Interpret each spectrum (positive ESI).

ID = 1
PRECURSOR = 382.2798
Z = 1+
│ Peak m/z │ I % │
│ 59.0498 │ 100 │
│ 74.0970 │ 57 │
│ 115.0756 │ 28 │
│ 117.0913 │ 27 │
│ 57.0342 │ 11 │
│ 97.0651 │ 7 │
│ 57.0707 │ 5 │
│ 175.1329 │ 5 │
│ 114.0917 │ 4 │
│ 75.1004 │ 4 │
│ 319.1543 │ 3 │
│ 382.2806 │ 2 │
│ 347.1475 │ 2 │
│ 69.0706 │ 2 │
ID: Composition C18H40NO7+; not identified further. Likely class: Organooxygen compounds. Retention time: 5.6 min.
Peak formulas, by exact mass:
- 57.0342 = C3H5O+
- 57.0707 = C4H9+
- 59.0498 = C3H7O+
- 97.0651 = C6H9O+
- 115.0756 = C6H11O2+
- 117.0913 = C6H13O2+
- 175.1329 = C9H19O3+
- 382.2806 = C18H40NO7+ precursor

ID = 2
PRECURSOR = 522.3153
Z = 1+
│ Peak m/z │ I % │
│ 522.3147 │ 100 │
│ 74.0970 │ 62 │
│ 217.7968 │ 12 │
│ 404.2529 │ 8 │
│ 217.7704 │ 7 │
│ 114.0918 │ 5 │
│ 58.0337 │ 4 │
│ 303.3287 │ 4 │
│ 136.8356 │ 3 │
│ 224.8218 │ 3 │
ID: Likely formula C25H45N3O7 ([M+Na]+, ion C25H45N3NaO7+). Likely class: Fatty Acyls. This ion alone may not settle the call. Retention time: 5.6 min.
Peak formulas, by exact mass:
- 74.0970 = C4H12N+
- 114.0918 = C6H12NO+
- 404.2529 = C20H35N3NaO4+
- 522.3147 = C25H45N3NaO7+ precursor

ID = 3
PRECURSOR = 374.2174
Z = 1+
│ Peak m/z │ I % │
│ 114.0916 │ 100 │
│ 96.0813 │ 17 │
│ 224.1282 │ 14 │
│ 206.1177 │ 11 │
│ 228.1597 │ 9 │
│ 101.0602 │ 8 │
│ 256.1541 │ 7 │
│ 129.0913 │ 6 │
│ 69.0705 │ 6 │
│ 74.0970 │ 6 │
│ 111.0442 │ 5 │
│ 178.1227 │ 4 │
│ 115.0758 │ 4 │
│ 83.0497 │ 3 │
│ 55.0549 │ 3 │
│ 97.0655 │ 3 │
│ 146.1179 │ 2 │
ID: Likely formula C18H31NO7 ([M+H]+, ion C18H32NO7+). Retention time: 5.8 min.
Peak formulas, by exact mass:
- 69.0705 = C5H9+
- 74.0970 = C4H12N+
- 96.0813 = C6H10N+
- 101.0602 = C5H9O2+
- 111.0442 = C6H7O2+
- 114.0916 = C6H12NO+
- 129.0913 = C7H13O2+
- 224.1282 = C12H18NO3+
- 228.1597 = C12H22NO3+

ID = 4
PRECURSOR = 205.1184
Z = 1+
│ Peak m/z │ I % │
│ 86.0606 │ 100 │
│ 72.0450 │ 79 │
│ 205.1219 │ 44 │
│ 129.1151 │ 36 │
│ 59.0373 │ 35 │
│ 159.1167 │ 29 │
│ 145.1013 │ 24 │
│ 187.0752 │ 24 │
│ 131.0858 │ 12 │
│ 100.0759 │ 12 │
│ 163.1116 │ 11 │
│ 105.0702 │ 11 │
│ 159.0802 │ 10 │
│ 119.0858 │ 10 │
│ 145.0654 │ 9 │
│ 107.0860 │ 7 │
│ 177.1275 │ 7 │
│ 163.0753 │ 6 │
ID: Likely formula C8H16N2O4 ([M+H]+, ion C8H17N2O4+). Retention time: 5.8 min.
Structure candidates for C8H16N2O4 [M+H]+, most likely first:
- (8-amino-8-oxooctyl) nitrate, NC(=O)CCCCCCCO[N+](=O)[O-] 0.37
- something else 0.63
Peak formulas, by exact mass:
- 72.0450 = C3H6NO+
- 86.0606 = C4H8NO+
- 100.0759 = C5H10NO+

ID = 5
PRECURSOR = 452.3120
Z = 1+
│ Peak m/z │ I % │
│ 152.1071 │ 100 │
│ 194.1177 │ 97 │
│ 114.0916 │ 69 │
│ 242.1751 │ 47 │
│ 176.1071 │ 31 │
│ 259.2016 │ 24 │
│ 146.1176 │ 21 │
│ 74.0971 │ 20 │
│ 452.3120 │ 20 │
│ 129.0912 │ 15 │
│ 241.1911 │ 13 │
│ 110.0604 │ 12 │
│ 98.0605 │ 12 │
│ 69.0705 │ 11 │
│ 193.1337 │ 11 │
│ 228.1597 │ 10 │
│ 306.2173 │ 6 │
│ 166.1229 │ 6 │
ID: Composition C24H42N3O5+; not identified further. Retention time: 5.8 min.
Peak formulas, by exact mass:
- 69.0705 = C5H9+
- 74.0971 = C4H12N+
- 98.0605 = C5H8NO+
- 110.0604 = C6H8NO+
- 114.0916 = C6H12NO+
- 129.0912 = C7H13O2+
- 146.1176 = C7H16NO2+
- 152.1071 = C9H14NO+
- 166.1229 = C10H16NO+
- 176.1071 = C11H14NO+
- 193.1337 = C11H17N2O+
- 194.1177 = C11H16NO2+
- 228.1597 = C12H22NO3+
- 241.1911 = C13H25N2O2+
- 242.1751 = C13H24NO3+
- 259.2016 = C13H27N2O3+
- 452.3120 = C24H42N3O5+ precursor

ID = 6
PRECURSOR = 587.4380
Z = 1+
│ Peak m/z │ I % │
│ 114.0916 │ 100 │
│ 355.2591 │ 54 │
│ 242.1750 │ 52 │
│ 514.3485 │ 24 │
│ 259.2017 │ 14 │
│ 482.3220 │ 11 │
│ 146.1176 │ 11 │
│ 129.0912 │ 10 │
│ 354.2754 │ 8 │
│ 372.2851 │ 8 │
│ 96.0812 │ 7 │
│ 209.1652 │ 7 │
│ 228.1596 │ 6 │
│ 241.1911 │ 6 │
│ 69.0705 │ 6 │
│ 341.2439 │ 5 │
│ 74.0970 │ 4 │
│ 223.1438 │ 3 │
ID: Likely formula C30H55N3O7 ([M+NH4]+, ion C30H59N4O7+). Retention time: 5.9 min.
Peak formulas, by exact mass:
- 69.0705 = C5H9+
- 74.0970 = C4H12N+
- 96.0812 = C6H10N+
- 114.0916 = C6H12NO+
- 129.0912 = C7H13O2+
- 146.1176 = C7H16NO2+
- 209.1652 = C12H21N2O+
- 228.1596 = C12H22NO3+
- 241.1911 = C13H25N2O2+
- 242.1750 = C13H24NO3+
- 259.2017 = C13H27N2O3+
- 341.2439 = C18H33N2O4+
- 354.2754 = C19H36N3O3+

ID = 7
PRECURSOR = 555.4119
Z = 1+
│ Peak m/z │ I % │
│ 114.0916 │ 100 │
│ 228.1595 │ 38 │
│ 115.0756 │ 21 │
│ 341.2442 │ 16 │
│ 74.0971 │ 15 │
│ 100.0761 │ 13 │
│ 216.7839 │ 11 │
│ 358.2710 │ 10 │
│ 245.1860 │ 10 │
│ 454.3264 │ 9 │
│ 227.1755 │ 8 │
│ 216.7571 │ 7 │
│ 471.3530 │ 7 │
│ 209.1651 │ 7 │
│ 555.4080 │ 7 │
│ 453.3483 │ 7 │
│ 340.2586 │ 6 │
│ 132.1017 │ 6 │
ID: Likely formula C29H54N4O6 ([M+H]+, ion C29H55N4O6+). Retention time: 6.0 min.
Structure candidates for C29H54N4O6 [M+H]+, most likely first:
- CCCCC(=O)NCCCCCC(=O)NCCCCCC(=O)NCCCCCC(=O)NCCCCCC(=O)O (in silico) 0.16
- something else 0.84
Peak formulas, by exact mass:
- 74.0971 = C4H12N+
- 100.0761 = C5H10NO+
- 114.0916 = C6H12NO+
- 115.0756 = C6H11O2+
- 132.1017 = C6H14NO2+
- 209.1651 = C12H21N2O+
- 227.1755 = C12H23N2O2+
- 228.1595 = C12H22NO3+
- 245.1860 = C12H25N2O3+
- 341.2442 = C18H33N2O4+
- 358.2710 = C18H36N3O4+
- 555.4080 = C29H55N4O6+ precursor

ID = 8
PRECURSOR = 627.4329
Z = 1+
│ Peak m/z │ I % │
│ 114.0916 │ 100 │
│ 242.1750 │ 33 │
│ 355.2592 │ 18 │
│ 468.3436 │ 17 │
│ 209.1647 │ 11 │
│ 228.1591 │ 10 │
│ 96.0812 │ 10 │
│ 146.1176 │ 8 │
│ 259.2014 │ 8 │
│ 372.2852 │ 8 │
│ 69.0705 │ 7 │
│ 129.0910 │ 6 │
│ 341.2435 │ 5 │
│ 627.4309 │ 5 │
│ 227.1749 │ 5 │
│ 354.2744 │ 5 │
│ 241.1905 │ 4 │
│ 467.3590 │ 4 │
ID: Likely formula C32H58N4O8 ([M+H]+, ion C32H59N4O8+). Likely class: Fatty Acyls. Retention time: 6.1 min.
Structure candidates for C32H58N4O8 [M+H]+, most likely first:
- COC(=O)CCCCCNC(=O)CCCCCNC(=O)CCCCCNC(=O)CCCCCNC(=O)CCCCC(=O)OC 0.53
- something else 0.47
Peak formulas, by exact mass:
- 69.0705 = C5H9+
- 96.0812 = C6H10N+
- 114.0916 = C6H12NO+
- 129.0910 = C7H13O2+
- 146.1176 = C7H16NO2+
- 209.1647 = C12H21N2O+
- 242.1750 = C13H24NO3+
- 467.3590 = C24H51O8+
- 468.3436 = C25H46N3O5+
- 627.4309 = C32H59N4O8+ precursor

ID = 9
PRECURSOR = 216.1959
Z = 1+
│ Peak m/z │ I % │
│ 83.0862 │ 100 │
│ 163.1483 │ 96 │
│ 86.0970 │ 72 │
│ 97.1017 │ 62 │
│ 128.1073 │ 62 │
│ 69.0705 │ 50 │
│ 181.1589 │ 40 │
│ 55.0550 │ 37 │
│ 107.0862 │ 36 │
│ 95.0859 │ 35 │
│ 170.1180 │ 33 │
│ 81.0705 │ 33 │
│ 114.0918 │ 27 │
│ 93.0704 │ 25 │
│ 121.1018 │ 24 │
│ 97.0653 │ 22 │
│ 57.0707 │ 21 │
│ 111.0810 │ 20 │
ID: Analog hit: 12-Hydroxy lauric acid | O=C(O)CCCCCCCCCCCO | [M+H]+ | delta -0.9840 | +HN -O. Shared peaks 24, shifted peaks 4. Ion C12H26NO2+, neutral C12H25NO2. Suggests O replaced by NH (such as acid to amide). The scaffold is a hypothesis. Retention time: 6.1 min.
Peak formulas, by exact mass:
- 55.0550 = C4H7+
- 57.0707 = C4H9+
- 69.0705 = C5H9+
- 81.0705 = C6H9+
- 83.0862 = C6H11+
- 93.0704 = C7H9+
- 95.0859 = C7H11+
- 97.0653 = C6H9O+
- 97.1017 = C7H13+
- 107.0862 = C8H11+
- 111.0810 = C7H11O+
- 114.0918 = C6H12NO+
- 121.1018 = C9H13+
- 128.1073 = C7H14NO+
- 163.1483 = C12H19+
- 181.1589 = C12H21O+

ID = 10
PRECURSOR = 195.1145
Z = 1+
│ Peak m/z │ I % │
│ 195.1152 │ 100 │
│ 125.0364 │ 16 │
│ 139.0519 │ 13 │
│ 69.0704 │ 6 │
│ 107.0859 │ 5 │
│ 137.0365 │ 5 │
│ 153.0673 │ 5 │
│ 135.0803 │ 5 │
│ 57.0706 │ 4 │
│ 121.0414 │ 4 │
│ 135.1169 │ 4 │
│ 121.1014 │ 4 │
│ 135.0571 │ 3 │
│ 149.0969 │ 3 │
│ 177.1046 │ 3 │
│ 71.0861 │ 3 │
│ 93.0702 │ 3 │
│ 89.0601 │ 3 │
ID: Likely formula C8H19O3P ([M+H]+, ion C8H20O3P+). Likely class: Organic phosphonic acids and derivatives. Retention time: 6.3 min.
Structure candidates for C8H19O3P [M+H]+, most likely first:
- Octylphosphonic acid, CCCCCCCCP(=O)(O)O 0.27
- something else 0.73
Peak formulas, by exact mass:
- 57.0706 = C4H9+
- 69.0704 = C5H9+
- 71.0861 = C5H11+
- 93.0702 = C7H9+
- 107.0859 = C8H11+
- 125.0364 = C3H10O3P+
- 137.0365 = C4H10O3P+
- 139.0519 = C4H12O3P+
- 153.0673 = C5H14O3P+
- 195.1152 = C8H20O3P+ precursor

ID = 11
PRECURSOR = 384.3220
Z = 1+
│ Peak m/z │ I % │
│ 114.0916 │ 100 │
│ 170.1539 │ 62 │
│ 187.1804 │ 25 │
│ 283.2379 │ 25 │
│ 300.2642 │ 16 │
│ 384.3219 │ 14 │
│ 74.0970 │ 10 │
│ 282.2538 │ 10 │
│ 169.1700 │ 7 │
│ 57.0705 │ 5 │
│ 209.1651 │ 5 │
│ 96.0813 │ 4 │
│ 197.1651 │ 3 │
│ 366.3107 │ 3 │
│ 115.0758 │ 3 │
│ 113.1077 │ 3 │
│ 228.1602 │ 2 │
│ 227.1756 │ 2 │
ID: Likely formula C21H41N3O3 ([M+H]+, ion C21H42N3O3+). Likely class: Fatty Acyls. Retention time: 6.3 min.
Peak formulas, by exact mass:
- 57.0705 = C4H9+
- 74.0970 = C4H12N+
- 114.0916 = C6H12NO+
- 169.1700 = C10H21N2+
- 170.1539 = C10H20NO+
- 187.1804 = C10H23N2O+
- 209.1651 = C12H21N2O+
- 384.3219 = C21H42N3O3+ precursor

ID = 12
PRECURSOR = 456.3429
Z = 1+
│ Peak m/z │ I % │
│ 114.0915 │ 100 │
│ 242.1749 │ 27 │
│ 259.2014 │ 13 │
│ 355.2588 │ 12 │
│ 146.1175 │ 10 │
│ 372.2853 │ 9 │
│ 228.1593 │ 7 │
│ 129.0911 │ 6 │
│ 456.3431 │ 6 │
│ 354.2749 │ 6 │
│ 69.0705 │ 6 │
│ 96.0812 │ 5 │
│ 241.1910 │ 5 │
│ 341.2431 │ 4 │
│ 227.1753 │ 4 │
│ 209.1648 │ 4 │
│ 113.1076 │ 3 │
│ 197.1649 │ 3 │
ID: Likely formula C24H45N3O5 ([M+H]+, ion C24H46N3O5+). Likely class: Fatty Acyls. Retention time: 6.3 min.
Peak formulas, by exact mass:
- 69.0705 = C5H9+
- 96.0812 = C6H10N+
- 114.0915 = C6H12NO+
- 129.0911 = C7H13O2+
- 146.1175 = C7H16NO2+
- 227.1753 = C12H23N2O2+
- 228.1593 = C12H22NO3+
- 241.1910 = C13H25N2O2+
- 456.3431 = C24H46N3O5+ precursor

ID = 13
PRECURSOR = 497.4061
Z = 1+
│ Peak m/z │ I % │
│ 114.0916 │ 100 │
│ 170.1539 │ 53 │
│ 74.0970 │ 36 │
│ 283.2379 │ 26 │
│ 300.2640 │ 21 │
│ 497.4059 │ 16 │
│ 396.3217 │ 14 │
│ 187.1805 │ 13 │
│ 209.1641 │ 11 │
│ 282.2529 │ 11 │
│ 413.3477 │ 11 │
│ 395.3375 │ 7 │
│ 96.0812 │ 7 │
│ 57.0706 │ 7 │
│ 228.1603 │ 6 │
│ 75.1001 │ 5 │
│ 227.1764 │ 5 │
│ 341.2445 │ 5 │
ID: Likely formula C27H52N4O4 ([M+H]+, ion C27H53N4O4+). Likely class: Fatty Acyls. Retention time: 6.4 min.
Peak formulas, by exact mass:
- 57.0706 = C4H9+
- 74.0970 = C4H12N+
- 96.0812 = C6H10N+
- 114.0916 = C6H12NO+
- 170.1539 = C10H20NO+
- 187.1805 = C10H23N2O+
- 227.1764 = C12H23N2O2+
- 228.1603 = C12H22NO3+
- 341.2445 = C18H33N2O4+
- 497.4059 = C27H53N4O4+ precursor

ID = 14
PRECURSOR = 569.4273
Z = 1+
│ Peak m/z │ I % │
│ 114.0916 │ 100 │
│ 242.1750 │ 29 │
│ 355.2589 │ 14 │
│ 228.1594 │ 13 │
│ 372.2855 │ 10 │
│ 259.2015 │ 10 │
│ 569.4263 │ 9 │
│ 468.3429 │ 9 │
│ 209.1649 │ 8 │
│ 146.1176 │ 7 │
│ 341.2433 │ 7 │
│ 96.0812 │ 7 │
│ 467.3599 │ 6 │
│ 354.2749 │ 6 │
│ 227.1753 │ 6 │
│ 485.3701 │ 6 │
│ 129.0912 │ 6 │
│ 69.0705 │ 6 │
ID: Likely formula C30H56N4O6 ([M+H]+, ion C30H57N4O6+). Likely class: Fatty Acyls. Retention time: 6.4 min.
Structure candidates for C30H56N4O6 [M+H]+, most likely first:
- CCCCC(=O)NCCCCCC(=O)NCCCCCC(=O)NCCCCCC(=O)NCCCCCC(=O)OC (in silico) 0.14
- something else 0.86
Peak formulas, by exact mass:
- 69.0705 = C5H9+
- 96.0812 = C6H10N+
- 114.0916 = C6H12NO+
- 129.0912 = C7H13O2+
- 146.1176 = C7H16NO2+
- 209.1649 = C12H21N2O+
- 227.1753 = C12H23N2O2+
- 228.1594 = C12H22NO3+
- 242.1750 = C13H24NO3+
- 467.3599 = C25H47N4O4+
- 485.3701 = C25H49N4O5+
- 569.4263 = C30H57N4O6+ precursor

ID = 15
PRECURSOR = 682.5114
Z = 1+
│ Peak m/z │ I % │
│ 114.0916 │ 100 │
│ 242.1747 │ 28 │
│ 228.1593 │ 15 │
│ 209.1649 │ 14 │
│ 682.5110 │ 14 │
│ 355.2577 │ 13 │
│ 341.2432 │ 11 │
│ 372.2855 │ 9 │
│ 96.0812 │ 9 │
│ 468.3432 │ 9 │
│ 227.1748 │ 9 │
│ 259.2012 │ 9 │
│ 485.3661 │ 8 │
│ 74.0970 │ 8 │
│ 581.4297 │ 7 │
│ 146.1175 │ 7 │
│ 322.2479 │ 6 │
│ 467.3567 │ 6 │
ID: Likely formula C36H67N5O7 ([M+H]+, ion C36H68N5O7+). Likely class: Fatty Acyls. Retention time: 6.5 min.
Peak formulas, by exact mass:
- 74.0970 = C4H12N+
- 96.0812 = C6H10N+
- 114.0916 = C6H12NO+
- 146.1175 = C7H16NO2+
- 209.1649 = C12H21N2O+
- 228.1593 = C12H22NO3+
- 341.2432 = C16H31N5O3+•
- 581.4297 = C31H57N4O6+
- 682.5110 = C36H68N5O7+ precursor

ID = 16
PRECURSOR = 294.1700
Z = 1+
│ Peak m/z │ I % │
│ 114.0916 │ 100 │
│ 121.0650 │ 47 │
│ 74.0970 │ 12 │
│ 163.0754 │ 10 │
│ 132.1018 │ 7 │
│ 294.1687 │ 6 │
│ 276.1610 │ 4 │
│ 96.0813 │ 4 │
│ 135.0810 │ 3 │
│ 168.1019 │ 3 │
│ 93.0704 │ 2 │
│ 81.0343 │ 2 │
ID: Composition C16H24NO4+; not identified further. Retention time: 6.6 min.
Peak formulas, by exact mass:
- 74.0970 = C4H12N+
- 114.0916 = C6H12NO+
- 121.0650 = C8H9O+
- 132.1018 = C6H14NO2+
- 163.0754 = C10H11O2+
- 294.1687 = C16H24NO4+ precursor

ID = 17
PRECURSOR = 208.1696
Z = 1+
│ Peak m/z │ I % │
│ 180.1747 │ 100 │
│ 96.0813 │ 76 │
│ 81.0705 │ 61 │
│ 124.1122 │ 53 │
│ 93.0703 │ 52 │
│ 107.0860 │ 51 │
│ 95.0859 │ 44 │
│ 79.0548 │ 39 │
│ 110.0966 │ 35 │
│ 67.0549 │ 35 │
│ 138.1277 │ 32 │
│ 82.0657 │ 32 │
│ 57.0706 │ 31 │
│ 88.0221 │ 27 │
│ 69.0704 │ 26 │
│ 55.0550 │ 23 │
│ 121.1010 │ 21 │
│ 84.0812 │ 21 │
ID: Composition C13H22NO+; not identified further. Retention time: 6.8 min.
Peak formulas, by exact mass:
- 55.0550 = C4H7+
- 57.0706 = C4H9+
- 67.0549 = C5H7+
- 69.0704 = C5H9+
- 79.0548 = C6H7+
- 81.0705 = C6H9+
- 82.0657 = C5H8N+
- 84.0812 = C5H10N+
- 93.0703 = C7H9+
- 95.0859 = C7H11+
- 96.0813 = C6H10N+
- 107.0860 = C8H11+
- 110.0966 = C7H12N+
- 121.1010 = C9H13+
- 124.1122 = C8H14N+
- 138.1277 = C9H16N+
- 180.1747 = C12H22N+

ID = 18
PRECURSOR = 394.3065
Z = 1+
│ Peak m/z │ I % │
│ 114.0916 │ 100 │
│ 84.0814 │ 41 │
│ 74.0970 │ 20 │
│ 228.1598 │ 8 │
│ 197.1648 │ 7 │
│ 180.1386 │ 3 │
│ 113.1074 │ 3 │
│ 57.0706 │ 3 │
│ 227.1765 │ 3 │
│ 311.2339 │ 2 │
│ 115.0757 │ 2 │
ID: Formula C22H39N3O3 ([M+H]+), rings plus double bonds: 5. No structure assigned. Retention time: 6.9 min.
Peak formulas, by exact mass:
- 74.0970 = C4H12N+
- 84.0814 = C5H10N+
- 114.0916 = C6H12NO+
- 197.1648 = C11H21N2O+
- 228.1598 = C12H22NO3+

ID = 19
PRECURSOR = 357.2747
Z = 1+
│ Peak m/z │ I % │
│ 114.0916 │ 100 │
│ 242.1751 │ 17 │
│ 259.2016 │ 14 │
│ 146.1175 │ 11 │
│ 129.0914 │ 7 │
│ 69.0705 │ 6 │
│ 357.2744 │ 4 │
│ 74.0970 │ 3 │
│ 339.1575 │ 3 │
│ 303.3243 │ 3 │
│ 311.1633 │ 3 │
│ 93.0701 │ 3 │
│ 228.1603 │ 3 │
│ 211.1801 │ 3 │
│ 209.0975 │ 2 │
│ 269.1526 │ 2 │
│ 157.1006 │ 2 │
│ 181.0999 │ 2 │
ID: Likely formula C19H36N2O4 ([M+H]+, ion C19H37N2O4+). Likely class: Fatty Acyls. Retention time: 7.0 min.
Peak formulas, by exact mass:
- 69.0705 = C5H9+
- 114.0916 = C6H12NO+
- 129.0914 = C7H13O2+
- 146.1175 = C7H16NO2+
- 242.1751 = C13H24NO3+
- 259.2016 = C13H27N2O3+
- 357.2744 = C19H37N2O4+ precursor

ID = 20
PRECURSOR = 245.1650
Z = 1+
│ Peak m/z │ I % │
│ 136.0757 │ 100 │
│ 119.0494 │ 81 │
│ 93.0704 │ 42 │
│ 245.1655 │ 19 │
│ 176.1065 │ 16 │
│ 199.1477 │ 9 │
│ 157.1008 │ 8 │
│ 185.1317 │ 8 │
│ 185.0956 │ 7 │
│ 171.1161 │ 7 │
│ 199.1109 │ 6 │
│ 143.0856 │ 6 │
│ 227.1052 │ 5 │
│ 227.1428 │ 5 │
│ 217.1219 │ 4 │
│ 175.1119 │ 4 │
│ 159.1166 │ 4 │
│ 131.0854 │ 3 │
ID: Composition C15H21N2O+; not identified further. Retention time: 7.3 min.
Peak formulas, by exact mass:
- 93.0704 = C7H9+
- 119.0494 = C8H7O+
- 136.0757 = C8H10NO+
- 143.0856 = C11H11+
- 157.1008 = C12H13+
- 245.1655 = C15H21N2O+ precursor

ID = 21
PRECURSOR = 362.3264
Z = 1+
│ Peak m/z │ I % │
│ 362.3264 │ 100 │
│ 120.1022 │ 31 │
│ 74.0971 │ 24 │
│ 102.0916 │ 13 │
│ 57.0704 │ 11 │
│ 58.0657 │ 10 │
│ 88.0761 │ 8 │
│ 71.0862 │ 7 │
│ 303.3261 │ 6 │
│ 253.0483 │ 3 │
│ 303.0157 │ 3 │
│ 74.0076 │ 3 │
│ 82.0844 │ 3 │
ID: Composition C20H44NO4+; not identified further. Likely class: Organonitrogen compounds. Retention time: 7.8 min.
Peak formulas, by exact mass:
- 57.0704 = C4H9+
- 58.0657 = C3H8N+
- 71.0862 = C5H11+
- 74.0971 = C4H12N+
- 88.0761 = C4H10NO+
- 102.0916 = C5H12NO+
- 120.1022 = C5H14NO2+
- 362.3264 = C20H44NO4+ precursor

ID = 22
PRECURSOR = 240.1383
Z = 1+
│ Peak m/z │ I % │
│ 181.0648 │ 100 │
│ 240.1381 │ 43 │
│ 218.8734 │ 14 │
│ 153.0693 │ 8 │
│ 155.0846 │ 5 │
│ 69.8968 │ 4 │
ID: Composition C16H18NO+; not identified further. Retention time: 7.8 min.
Peak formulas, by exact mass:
- 181.0648 = C13H9O+
- 240.1381 = C16H18NO+ precursor

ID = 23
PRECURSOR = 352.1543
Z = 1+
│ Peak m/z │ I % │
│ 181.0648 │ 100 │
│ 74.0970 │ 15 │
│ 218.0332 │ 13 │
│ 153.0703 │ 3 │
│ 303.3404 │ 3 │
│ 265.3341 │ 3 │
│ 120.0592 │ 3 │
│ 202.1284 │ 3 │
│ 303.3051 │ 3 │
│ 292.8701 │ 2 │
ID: Composition C21H22NO4+; not identified further. Retention time: 7.9 min.
Peak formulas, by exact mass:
- 74.0970 = C4H12N+
- 181.0648 = C13H9O+

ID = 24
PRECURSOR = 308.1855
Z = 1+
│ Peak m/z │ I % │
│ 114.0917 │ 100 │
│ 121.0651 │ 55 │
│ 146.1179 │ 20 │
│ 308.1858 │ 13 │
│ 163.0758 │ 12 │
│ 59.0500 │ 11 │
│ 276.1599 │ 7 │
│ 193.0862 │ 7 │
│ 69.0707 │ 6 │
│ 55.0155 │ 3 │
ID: Composition C17H26NO4+; not identified further. Retention time: 8.2 min.
Peak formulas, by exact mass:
- 59.0500 = C3H7O+
- 69.0707 = C5H9+
- 114.0917 = C6H12NO+
- 121.0651 = C8H9O+
- 146.1179 = C7H16NO2+
- 163.0758 = C10H11O2+
- 193.0862 = C11H13O3+
- 276.1599 = C16H22NO3+
- 308.1858 = C17H26NO4+ precursor

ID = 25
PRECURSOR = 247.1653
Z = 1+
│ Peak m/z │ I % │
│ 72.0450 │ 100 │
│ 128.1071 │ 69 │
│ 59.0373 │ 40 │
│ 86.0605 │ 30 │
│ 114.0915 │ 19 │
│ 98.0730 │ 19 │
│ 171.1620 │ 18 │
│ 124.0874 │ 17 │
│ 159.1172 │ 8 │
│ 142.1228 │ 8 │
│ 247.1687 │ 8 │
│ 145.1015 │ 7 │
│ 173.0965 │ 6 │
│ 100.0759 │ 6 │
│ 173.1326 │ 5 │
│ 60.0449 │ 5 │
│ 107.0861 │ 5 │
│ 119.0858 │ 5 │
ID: Likely formula C11H22N2O4 ([M+H]+, ion C11H23N2O4+). Retention time: 8.5 min.
Structure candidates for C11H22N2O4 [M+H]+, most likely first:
- NC(=O)CCCCCCCCCCO[N+](=O)[O-] (in silico) 0.10
- something else 0.90
Peak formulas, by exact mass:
- 60.0449 = C2H6NO+
- 72.0450 = C3H6NO+
- 86.0605 = C4H8NO+
- 107.0861 = C8H11+
- 114.0915 = C6H12NO+
- 119.0858 = C9H11+
- 128.1071 = C7H14NO+
- 142.1228 = C8H16NO+
- 247.1687 = C11H23N2O4+ precursor

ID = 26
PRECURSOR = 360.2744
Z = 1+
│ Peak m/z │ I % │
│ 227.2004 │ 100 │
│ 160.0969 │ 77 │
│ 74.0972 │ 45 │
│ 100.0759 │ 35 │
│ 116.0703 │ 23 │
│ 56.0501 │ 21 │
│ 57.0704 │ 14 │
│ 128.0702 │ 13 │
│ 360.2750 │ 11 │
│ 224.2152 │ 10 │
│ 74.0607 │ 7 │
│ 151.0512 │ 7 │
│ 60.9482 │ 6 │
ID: Likely formula C19H37NO5 ([M+H]+, ion C19H38NO5+). Retention time: 8.9 min.
Peak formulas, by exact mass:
- 56.0501 = C3H6N+
- 57.0704 = C4H9+
- 74.0607 = C3H8NO+
- 74.0972 = C4H12N+
- 100.0759 = C5H10NO+
- 116.0703 = C5H10NO2+
- 128.0702 = C6H10NO2+
- 160.0969 = C7H14NO3+
- 227.2004 = C14H27O2+
- 360.2750 = C19H38NO5+ precursor

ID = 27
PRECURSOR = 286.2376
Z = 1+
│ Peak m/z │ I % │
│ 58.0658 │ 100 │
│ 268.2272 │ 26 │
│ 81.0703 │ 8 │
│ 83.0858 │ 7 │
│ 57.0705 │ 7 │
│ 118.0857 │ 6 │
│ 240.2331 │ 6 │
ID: Likely formula C16H31NO3 ([M+H]+, ion C16H32NO3+). Retention time: 8.9 min.
Structure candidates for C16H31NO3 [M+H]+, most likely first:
- 2-(dodecanoylamino)butanoic acid, CCCCCCCCCCCC(=O)NC(CC)C(=O)O (in silico) 0.11
- something else 0.89
Peak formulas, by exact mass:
- 57.0705 = C4H9+
- 58.0658 = C3H8N+
- 81.0703 = C6H9+
- 83.0858 = C6H11+
- 240.2331 = C15H30NO+
- 268.2272 = C16H30NO2+

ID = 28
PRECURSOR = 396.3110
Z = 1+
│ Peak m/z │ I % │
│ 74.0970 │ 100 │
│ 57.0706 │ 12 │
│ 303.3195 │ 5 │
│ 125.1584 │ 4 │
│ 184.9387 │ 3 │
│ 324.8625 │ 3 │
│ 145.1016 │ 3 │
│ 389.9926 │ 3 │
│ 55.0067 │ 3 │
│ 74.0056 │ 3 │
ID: Composition C23H42NO4+; not identified further. Retention time: 9.0 min.
Peak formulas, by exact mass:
- 57.0706 = C4H9+
- 74.0970 = C4H12N+

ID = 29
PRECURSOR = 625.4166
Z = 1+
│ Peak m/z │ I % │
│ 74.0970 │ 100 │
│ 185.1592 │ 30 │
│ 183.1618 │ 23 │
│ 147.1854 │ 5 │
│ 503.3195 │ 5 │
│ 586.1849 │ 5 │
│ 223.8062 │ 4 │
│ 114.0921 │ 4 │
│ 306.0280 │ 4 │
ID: Unknown. Retention time: 9.2 min.

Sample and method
Source given for the study: environmental samples
Instrument: Q Exactive HF
Preparation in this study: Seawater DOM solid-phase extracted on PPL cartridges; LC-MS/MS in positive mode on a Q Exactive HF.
Material: seawater dissolved organic matter
Extract: PPL solid-phase extraction
Method: LC-MS/MS positive mode, Q Exactive HF
Setting: ocean cast 43
Title: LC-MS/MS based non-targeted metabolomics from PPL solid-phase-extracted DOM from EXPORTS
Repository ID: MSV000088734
